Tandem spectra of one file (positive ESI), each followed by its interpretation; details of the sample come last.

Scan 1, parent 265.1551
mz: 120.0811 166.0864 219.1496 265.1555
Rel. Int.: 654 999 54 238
annotation: [C8H10N+] [C9H12NO2+] [C13H19N2O+] [C14H21N2O3+ precursor]
Annotation: Composition C14H21N2O3+; not identified further. RT = 3.9 min

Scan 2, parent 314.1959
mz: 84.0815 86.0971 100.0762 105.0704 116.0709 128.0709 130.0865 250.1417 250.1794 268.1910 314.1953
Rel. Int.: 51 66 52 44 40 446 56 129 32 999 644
annotation: [C5H10N+] [C5H12N+] [C5H10NO+] [C8H9+] [C5H10NO2+] [C6H10NO2+] [C6H12NO2+] - - [C15H26NO3+] [C16H28NO5+ precursor]
Annotation: C16H28NO5+; most likely C16H27NO5 as [M+H]+. No structure assigned. RT = 3.8 min

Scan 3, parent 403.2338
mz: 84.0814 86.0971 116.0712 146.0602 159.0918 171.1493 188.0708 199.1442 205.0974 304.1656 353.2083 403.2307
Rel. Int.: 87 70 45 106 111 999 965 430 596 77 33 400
annotation: [C5H10N+] [C5H12N+] [C5H10NO2+] [C9H8NO+] [C10H11N2+] [C9H19N2O+] [C11H10NO2+] - [C11H13N2O2+] [C16H22N3O3+] - [C21H31N4O4+ precursor]
Annotation: Level 3: related to the [M+H]+ ion of Val-trp, CC(C)C(N)C(=O)NC(Cc1c[nH]c2ccccc12)C(=O)O, with +C5H9NO (+99.0684 Da). Ion C21H31N4O4+, neutral C21H30N4O4. Suggests a valine-size residue added. The scaffold is a hypothesis. RT = 4.1 min

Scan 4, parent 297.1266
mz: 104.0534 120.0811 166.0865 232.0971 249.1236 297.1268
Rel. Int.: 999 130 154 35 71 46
annotation: [C4H10NS+] [C8H10N+] [C9H12NO2+] [C13H14NO3+] [C13H17N2O3+] [C14H21N2O3S+ precursor]
Annotation: Level 3: C14H20N2O3S | [M+H]+ | H-Met-Phe-OH or isomer | CSCCC(N)C(=O)NC(Cc1ccccc1)C(=O)O. RT = 4.1 min

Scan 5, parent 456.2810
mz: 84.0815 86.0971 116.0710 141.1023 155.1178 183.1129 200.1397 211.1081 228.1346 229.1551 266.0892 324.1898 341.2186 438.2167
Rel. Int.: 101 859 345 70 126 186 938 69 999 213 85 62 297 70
annotation: [C5H10N+] [C5H12N+] [C5H10NO2+] [C7H13N2O+] [C8H15N2O+] [C9H15N2O2+] [C9H18N3O2+] [C10H15N2O3+] [C10H18N3O3+] [C11H21N2O3+] - [C11H26N5O6+] [C16H29N4O4+] -
Annotation: C21H38N5O6+; most likely C21H37N5O6 as [M+H]+. No structure assigned. RT = 4.0 min

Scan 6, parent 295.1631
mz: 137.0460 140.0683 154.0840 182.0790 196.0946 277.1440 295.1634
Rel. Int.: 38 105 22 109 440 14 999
annotation: - [C5H11NNaO2+] [C6H13NNaO2+] [C7H13NNaO3+] [C8H15NNaO3+] - [C13H24N2NaO4+ precursor]
Annotation: C13H24N2NaO4+; most likely C13H24N2O4 as [M+Na]+. No structure assigned. RT = 4.0 min

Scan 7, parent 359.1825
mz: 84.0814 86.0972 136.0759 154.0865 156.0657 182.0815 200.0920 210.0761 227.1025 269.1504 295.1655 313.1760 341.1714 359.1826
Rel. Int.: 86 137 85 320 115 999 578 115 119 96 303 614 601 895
annotation: [C5H10N+] [C5H12N+] [C8H10NO+] [C8H12NO2+] [C7H10NO3+] [C9H12NO3+] [C9H14NO4+] [C10H12NO4+] [C10H15N2O4+] [C13H21N2O4+] [C15H23N2O4+] [C15H25N2O5+] [C16H25N2O6+] [C16H27N2O7+ precursor]
Annotation: C16H27N2O7+; most likely C16H26N2O7 as [M+H]+. No structure assigned. RT = 4.0 min

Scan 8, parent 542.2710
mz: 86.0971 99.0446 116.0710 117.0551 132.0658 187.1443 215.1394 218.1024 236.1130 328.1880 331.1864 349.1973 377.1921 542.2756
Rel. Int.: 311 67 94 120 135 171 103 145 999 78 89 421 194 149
annotation: [C5H12N+] [C5H7O2+] [C5H10NO2+] [C5H9O3+] [C5H10NO3+] [C9H19N2O2+] [C10H19N2O3+] [C9H16NO5+] [C9H18NO6+] [C15H26N3O5+] [C15H27N2O6+] [C15H29N2O7+] [C16H29N2O8+] [C25H40N3O10+ precursor]
Annotation: C25H40N3O10+; most likely C25H39N3O10 as [M+H]+. No structure assigned. Likely class: Carboxylic acids and derivatives. RT = 3.9 min.
Structure candidates for C25H39N3O10 [M+H]+, most likely first: 8% CCC(C)C(NC(=O)C(NCC(=O)C(O)C(O)C(O)CO)C(C)O)C(=O)NC(Cc1ccccc1)C(=O)O (in silico); 7% CC(C)CC(NC(=O)C(NCC(=O)C(O)C(O)C(O)CO)C(C)O)C(=O)NC(Cc1ccccc1)C(=O)O (in silico); 85% not listed

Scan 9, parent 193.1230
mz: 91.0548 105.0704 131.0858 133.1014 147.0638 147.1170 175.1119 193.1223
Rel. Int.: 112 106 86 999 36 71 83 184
annotation: [C7H7+] [C8H9+] [C10H11+] [C10H13+] - [C11H15+] [C12H15O+] [C12H17O2+ precursor]
Annotation: Composition C12H17O2+; not identified further. RT = 3.8 min.
Structure candidates for C12H16O2 [M+H]+, most likely first: 21% CC(=O)OC1CC2CC1C1CC=CC21; 6% C=C(C)C1C=CC2(C)OC(=O)CC2C1; 73% not listed

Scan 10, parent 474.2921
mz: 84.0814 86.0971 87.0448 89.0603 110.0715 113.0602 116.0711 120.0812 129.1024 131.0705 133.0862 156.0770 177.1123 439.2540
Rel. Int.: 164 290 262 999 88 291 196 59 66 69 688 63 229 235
annotation: - - [C4H7O2+] [C4H9O2+] - [C6H9O2+] - - - [C6H11O3+] [C6H13O3+] - [C8H17O4+] [C20H39O10+]
Annotation: Composition C20H44NO11+; not identified further. RT = 4.1 min

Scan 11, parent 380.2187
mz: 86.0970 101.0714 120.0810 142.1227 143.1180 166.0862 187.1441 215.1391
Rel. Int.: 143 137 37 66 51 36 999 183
annotation: [C5H12N+] [C4H9N2O+] - [C8H16NO+] [C7H15N2O+] - [C9H19N2O2+] [C10H19N2O3+]
Annotation: C19H30N3O5+; most likely C19H29N3O5 as [M+H]+. No structure assigned. RT = 3.9 min.
Structure candidates for C19H29N3O5 [M+H]+, most likely first: 44% Thr-Ile-Phe, CCC(C)C(NC(=O)C(N)C(C)O)C(=O)NC(Cc1ccccc1)C(=O)O; 7% Thr-Leu-Phe, CC(C)CC(NC(=O)C(N)C(C)O)C(=O)NC(Cc1ccccc1)C(=O)O; 49% not listed

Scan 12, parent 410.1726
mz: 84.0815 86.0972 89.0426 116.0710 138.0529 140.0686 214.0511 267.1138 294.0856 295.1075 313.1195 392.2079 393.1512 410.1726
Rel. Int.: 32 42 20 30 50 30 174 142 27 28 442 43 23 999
annotation: [C5H10N+] [C5H12N+] [C4H9S+] [C5H10NO2+] [C5H9NNaO2+] [C5H11NNaO2+] - [C11H20N2NaO2S+] - - [C12H22N2NaO4S+] - - [C17H29N3NaO5S+ precursor]
Annotation: C17H29N3NaO5S+; most likely C17H29N3O5S as [M+Na]+. No structure assigned. RT = 4.1 min.
Structure candidates for C17H29N3O5S [M+Na]+, most likely first: 14% CSCCC(NC(C)=O)C(=O)NC(C(=O)N1CCCC1C(=O)O)C(C)C (in silico); 86% not listed

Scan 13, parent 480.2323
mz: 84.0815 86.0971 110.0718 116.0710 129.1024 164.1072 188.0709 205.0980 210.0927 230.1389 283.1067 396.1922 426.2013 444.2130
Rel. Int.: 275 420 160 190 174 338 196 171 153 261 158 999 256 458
annotation: [C5H10N+] [C5H12N+] [C5H8N3+] [C5H10NO2+] [C6H13N2O+] [C10H14NO+] [C11H10NO2+] [C11H13N2O2+] [C14H12NO+] [C11H20NO4+] [C13H17NO6+•] [C22H26N3O4+] - [C23H30N3O6+]
Annotation: C23H34N3O8+; most likely C23H33N3O8 as [M+H]+. No structure assigned. RT = 3.9 min.
Structure candidates for C23H33N3O8 [M+H]+, most likely first: 12% CC(C)CC(NCC(=O)C(O)C(O)C(O)CO)C(=O)NC(Cc1c[nH]c2ccccc12)C(=O)O (in silico); 88% not listed

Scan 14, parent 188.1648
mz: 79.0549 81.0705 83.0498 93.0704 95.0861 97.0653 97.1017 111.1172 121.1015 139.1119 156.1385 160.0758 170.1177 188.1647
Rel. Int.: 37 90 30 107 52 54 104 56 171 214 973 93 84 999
annotation: - [C6H9+] - [C7H9+] [C7H11+] [C6H9O+] [C7H13+] [C8H15+] [C9H13+] [C9H15O+] [C9H18NO+] - - [C10H22NO2+ precursor]
Annotation: Composition C10H22NO2+; not identified further. RT = 3.9 min

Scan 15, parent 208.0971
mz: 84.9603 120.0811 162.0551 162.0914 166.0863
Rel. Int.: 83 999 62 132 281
annotation: - [C8H10N+ phenylalanine immonium] - [C10H12NO+] [C9H12NO2+]
Annotation: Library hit: N-acetylphenylalanine; C11H13NO3; [M+H]+; CC(=O)NC(Cc1ccccc1)C(=O)O. RT = 3.8 min

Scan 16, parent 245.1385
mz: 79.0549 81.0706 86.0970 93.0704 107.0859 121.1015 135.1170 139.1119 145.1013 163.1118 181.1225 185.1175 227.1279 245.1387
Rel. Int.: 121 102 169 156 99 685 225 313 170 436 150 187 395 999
annotation: [C6H7+] [C6H9+] - [C7H9+] [C8H11+] [C9H13+] [C10H15+] [C9H15O+] [C11H13+] [C11H15O+] [C11H17O2+] [C10H17O3+] [C12H19O4+] [C12H21O5+ precursor]
Annotation: C12H21O5+ fits the precursor and fragments; [M+H]+ of C12H20O5. Structure not assigned. RT = 4.1 min

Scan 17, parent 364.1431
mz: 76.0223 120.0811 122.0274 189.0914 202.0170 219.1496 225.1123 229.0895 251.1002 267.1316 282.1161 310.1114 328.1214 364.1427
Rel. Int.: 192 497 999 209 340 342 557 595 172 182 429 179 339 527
annotation: [C2H6NS+] [C8H10N+] [C3H8NO2S+] [C12H13O2+] [C7H8NO4S+] - [C12H17O4+] [C11H17O3S+] - - [C14H20NO3S+] [C15H20NO4S+] [C15H22NO5S+] [C15H26NO7S+ precursor]
Annotation: C15H26NO7S+; most likely C15H25NO7S as [M+H]+. No structure assigned. RT = 4.0 min

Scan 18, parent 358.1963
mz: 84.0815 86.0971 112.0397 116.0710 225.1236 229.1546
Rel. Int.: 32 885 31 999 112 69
annotation: - [C5H12N+] - [C5H10NO2+] [C11H17N2O3+] [C11H21N2O3+]
Annotation: C16H28N3O6+; most likely C16H27N3O6 as [M+H]+. No structure assigned. RT = 3.7 min.
Structure candidates for C16H27N3O6 [M+H]+, most likely first: 12% CCC(C)C(NC(=O)C(CO)NC(C)=O)C(=O)N1CCCC1C(=O)O (in silico); 88% not listed

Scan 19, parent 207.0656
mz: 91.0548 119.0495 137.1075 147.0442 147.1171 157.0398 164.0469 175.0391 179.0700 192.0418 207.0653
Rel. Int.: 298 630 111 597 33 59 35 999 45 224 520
annotation: [C7H7+ benzyl/tropylium] [C8H7O+] - [C9H7O2+ coumaroyl acylium] - - - [C10H7O3+] [C10H11O3+] [C10H8O4+•] [C11H11O4+ precursor]
Annotation: Sinapic acid, C11H12O5, [M+H-H2O]+, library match (level 2). SMILES COc1cc(C=CC(=O)O)cc(OC)c1O. RT = 4.1 min

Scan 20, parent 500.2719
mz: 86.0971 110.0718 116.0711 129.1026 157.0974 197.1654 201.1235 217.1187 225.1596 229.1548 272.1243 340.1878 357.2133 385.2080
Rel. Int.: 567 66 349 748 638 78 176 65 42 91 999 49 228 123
annotation: [C5H12N+] [C5H8N3+] [C5H10NO2+] [C6H13N2O+] [C7H13N2O2+] [C11H21N2O+] [C9H17N2O3+] [C9H17N2O4+] [C12H21N2O2+] [C11H21N2O3+] [C11H18N3O5+] [C16H26N3O5+] [C16H29N4O5+] [C17H29N4O6+]
Annotation: C22H38N5O8+; most likely C22H37N5O8 as [M+H]+. No structure assigned. RT = 3.9 min

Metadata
Source: Mus musculus
Mass spectrometer: Q Exactive
Study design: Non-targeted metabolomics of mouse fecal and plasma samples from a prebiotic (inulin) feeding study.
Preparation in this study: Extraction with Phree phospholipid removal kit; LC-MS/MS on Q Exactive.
Extract: Phree phospholipid removal kit
Treatment: inulin prebiotic
Material: feces
Data set: Plasma and Fecal Samples
